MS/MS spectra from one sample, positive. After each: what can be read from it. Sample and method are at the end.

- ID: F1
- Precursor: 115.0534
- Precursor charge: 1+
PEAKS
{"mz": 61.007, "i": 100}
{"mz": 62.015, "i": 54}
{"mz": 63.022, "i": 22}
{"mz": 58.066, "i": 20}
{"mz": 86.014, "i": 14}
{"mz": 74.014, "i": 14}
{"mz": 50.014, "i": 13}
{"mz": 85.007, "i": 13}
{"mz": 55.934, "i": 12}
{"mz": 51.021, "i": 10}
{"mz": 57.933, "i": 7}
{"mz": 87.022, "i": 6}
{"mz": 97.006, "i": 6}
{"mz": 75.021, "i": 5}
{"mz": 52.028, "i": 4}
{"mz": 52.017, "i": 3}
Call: Composition C9H7+; not identified further. Possibly formed in the source. Confidence 0.94. Elutes at 1.1 min.
Peak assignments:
- 63.022 = C5H3+ (loss of C4H4)

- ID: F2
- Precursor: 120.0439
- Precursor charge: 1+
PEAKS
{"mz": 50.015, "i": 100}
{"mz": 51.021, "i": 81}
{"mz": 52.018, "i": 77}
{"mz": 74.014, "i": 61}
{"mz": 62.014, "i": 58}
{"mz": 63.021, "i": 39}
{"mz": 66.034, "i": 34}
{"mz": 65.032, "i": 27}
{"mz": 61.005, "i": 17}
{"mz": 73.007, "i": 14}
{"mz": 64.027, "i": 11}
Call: Ion C7H6NO+, likely [M+H]+ of C7H5NO; structure open. Confidence 0.97. Elutes at 1.3 min.
Possible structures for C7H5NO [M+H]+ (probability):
- Anthranil, c1ccc2nocc2c1, p=0.25
- Benzisoxazole, c1ccc2oncc2c1, p=0.04
- not listed, p=0.71
Peak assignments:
- 52.018 = C3H2N+ (loss of C4H4O)
- 66.034 = C4H4N+ (loss of C3H2O)

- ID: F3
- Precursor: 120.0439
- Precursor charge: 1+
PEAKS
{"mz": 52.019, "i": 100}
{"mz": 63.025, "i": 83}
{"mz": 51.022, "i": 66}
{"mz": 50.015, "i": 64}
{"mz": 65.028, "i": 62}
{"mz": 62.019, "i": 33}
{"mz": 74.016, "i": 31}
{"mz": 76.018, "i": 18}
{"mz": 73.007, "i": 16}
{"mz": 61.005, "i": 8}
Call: Ion C7H6NO+, likely [M+H]+ of C7H5NO; structure open. Confidence 0.99. Elutes at 1.3 min.
Possible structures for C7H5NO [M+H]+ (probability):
- Anthranil, c1ccc2nocc2c1, p=0.25
- Benzisoxazole, c1ccc2oncc2c1, p=0.04
- not listed, p=0.71
Peak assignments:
- 51.022 = C4H3+ (loss of C3H3NO)
- 52.019 = C3H2N+ (loss of C4H4O)

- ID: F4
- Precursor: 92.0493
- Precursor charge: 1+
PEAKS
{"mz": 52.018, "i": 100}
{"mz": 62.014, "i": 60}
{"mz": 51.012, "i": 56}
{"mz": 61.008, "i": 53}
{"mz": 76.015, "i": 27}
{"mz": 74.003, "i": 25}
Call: Ion C6H6N+, likely [M+H]+ of C6H5N; structure open. Confidence 0.71. Elutes at 1.3 min.
Peak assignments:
- 52.018 = C3H2N+ (loss of C3H4)

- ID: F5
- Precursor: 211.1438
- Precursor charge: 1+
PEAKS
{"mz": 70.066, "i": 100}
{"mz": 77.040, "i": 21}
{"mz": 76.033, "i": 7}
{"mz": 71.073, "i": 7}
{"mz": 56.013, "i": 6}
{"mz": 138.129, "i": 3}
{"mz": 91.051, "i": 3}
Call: Ion C11H19N2O2+, likely [M+H]+ of C11H18N2O2; structure open. Confidence 0.95. Elutes at 1.3 min.
Possible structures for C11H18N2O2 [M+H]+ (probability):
- Cyclo(proline-leucine), CC(C)CC1NC(=O)C2CCCN2C1=O, p=0.49
- not listed, p=0.51
Peak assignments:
- 56.013 = C2H2NO+
- 70.066 = C4H8N+
- 77.040 = C6H5+

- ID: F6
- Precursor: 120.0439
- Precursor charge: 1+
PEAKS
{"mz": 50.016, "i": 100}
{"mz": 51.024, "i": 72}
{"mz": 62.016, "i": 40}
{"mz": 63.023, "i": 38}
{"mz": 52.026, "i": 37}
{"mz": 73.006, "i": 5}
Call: Composition C7H6NO+; not identified further. Confidence 0.98. Elutes at 1.3 min.
Peak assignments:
- 51.024 = C4H3+ (loss of C3H3NO)
- 63.023 = C5H3+ (loss of C2H3NO)

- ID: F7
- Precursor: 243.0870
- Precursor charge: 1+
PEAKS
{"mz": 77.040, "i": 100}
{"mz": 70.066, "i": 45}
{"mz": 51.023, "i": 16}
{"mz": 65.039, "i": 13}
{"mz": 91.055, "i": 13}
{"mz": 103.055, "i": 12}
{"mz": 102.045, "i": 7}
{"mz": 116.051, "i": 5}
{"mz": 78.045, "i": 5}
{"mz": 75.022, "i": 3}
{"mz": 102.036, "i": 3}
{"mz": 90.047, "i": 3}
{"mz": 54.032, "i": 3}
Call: [M+H]+ of C12H10N4O2. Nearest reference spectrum lumichrome, Cc1cc2nc3nc(O)nc(O)c3nc2cc1C; the fit is partial, so an isomer is as likely. Elutes at 1.4 min.
Peak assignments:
- 51.023 = C4H3+
- 65.039 = C5H5+
- 77.040 = C6H5+
- 91.055 = C7H7+
- 103.055 = C8H7+

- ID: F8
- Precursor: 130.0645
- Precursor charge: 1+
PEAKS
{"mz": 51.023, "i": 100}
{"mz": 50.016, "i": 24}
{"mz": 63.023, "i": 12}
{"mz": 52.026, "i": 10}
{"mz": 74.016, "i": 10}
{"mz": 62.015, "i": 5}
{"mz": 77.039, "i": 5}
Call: Neutral formula C9H7N ([M+H]+); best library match Quinoline, SMILES c1ccc2ncccc2c1. Elutes at 1.4 min.
Peak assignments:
- 51.023 = C4H3+ (loss of C5H5N)
- 63.023 = C5H3+ (loss of C4H5N)
- 77.039 = C6H5+ phenyl

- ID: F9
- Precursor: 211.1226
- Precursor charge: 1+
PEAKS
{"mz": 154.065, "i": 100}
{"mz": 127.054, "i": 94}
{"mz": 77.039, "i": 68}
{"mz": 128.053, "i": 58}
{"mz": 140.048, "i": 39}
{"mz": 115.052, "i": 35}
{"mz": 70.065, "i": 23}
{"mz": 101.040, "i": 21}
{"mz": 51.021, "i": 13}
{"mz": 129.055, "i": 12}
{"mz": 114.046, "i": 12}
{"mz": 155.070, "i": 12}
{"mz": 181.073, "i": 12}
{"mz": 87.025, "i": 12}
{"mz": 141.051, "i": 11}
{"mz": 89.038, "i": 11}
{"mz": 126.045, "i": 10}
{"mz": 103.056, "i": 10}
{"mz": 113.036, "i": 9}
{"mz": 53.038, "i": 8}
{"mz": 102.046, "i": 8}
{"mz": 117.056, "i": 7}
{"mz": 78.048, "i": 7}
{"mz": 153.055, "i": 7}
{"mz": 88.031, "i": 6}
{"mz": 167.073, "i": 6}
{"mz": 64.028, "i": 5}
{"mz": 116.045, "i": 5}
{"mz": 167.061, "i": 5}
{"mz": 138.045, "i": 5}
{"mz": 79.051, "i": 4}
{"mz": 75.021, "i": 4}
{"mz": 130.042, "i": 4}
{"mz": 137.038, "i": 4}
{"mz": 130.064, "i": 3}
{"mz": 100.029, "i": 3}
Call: Ion C14H15N2+, likely [M+H]+ of C14H14N2; structure open. Confidence 0.95. Elutes at 1.4 min.
Possible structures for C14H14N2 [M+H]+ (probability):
- 1-propyl-9H-pyrido[3,4-b]indole, CCCc1nccc2c1[nH]c1ccccc12, p=0.41
- not listed, p=0.59
Peak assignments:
- 51.021 = C4H3+
- 53.038 = C4H5+
- 70.065 = C4H8N+
- 77.039 = C6H5+
- 89.038 = C7H5+
- 115.052 = C9H7+ (loss of C5H8N2)
- 127.054 = C10H7+ (loss of C4H8N2)
- 140.048 = C10H6N+ (loss of C4H9N)
- 154.065 = C11H8N+ (loss of C3H7N)
- 167.061 = C11H7N2+ (loss of C3H8)

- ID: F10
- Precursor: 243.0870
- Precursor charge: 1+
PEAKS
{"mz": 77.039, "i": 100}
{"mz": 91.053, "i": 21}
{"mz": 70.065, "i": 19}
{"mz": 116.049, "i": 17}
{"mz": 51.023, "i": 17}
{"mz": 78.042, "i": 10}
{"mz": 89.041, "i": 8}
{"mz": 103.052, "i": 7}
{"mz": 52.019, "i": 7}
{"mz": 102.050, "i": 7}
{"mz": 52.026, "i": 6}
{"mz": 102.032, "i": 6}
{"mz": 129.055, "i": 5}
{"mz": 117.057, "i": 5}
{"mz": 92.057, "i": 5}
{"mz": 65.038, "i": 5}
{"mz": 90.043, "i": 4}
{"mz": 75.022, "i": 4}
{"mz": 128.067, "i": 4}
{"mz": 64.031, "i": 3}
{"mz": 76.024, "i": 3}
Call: C12H10N4O2, [M+H]+: lumichrome or an isomer (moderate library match). Cc1cc2nc3nc(O)nc(O)c3nc2cc1C. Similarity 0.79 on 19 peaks. Elutes at 1.4 min.
Peak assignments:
- 51.023 = C4H3+
- 52.019 = C3H2N+
- 65.038 = C5H5+
- 77.039 = C6H5+
- 91.053 = C7H7+
- 116.049 = C8H6N+

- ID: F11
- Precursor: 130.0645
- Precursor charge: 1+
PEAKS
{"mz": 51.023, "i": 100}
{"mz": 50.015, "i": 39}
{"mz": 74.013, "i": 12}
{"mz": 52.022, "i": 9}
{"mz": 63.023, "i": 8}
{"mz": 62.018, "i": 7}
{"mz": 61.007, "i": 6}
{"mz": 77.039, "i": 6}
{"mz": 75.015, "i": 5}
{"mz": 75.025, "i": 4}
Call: C9H7N, seen as [M+H]+. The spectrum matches Quinoline, c1ccc2ncccc2c1 (MSI level 2). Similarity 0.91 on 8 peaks. Elutes at 1.4 min.
Peak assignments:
- 51.023 = C4H3+ (loss of C5H5N)
- 63.023 = C5H3+ (loss of C4H5N)
- 77.039 = C6H5+ phenyl

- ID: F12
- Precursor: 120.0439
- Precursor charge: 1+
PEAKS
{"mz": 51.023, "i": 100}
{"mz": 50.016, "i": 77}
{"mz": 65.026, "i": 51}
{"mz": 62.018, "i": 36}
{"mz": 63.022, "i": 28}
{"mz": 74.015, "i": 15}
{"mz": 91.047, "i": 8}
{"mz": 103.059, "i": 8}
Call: Composition C7H6NO+; not identified further. Confidence 0.98. Elutes at 1.4 min.
Peak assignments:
- 51.023 = C4H3+ (loss of C3H3NO)
- 63.022 = C5H3+ (loss of C2H3NO)

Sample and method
Species: Antarctic bacteria
MS platform: Agilent QTOF
Medium: YES
Dataset: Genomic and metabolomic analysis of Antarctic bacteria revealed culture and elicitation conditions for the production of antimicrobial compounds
Keywords: Metabolome, Antarctic, Bacteria
